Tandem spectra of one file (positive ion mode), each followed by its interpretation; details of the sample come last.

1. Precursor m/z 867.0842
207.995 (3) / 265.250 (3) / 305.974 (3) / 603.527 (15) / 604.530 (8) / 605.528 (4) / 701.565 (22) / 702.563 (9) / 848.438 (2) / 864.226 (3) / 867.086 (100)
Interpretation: Unassigned. Eluted at 10.4 min.

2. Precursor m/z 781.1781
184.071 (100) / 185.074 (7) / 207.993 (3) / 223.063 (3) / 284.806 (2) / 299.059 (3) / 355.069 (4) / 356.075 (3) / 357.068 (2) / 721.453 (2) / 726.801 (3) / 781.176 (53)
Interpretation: Unknown. Eluted at 10.5 min.

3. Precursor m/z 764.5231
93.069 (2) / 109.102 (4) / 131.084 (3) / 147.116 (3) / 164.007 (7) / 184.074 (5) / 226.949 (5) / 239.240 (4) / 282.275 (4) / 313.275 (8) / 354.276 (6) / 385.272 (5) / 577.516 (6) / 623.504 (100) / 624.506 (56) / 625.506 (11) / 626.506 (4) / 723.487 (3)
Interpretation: Level 3: PE 38:6 | C43H74NO8P | [M+H]+. Sum composition; the individual chains are not resolved. Eluted at 13.1 min.
Peak assignments: m/z 623.504 C41H67O4+; m/z 354.276 C17H41NO4P+; m/z 313.275 C19H37O3+

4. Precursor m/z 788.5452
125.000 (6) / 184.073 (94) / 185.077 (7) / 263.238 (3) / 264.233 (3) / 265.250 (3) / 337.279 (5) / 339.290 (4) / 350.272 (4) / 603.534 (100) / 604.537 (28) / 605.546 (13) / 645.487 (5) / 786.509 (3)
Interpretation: Level 3: PS 36:2 | C42H78NO10P | [M+H]+. Eluted at 13.2 min.
Peak assignments: m/z 645.487 C36H70O7P+; m/z 603.534 C39H71O4+

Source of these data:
Source given for the study: food metagenome
Acquired on: maXis
Method: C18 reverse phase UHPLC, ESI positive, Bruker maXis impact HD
Setting: liquid
Material: Egg_white_only_raw
Extract: ethanol-water (9:1)
Title: GFOP - Food - Beverage - Data set 1
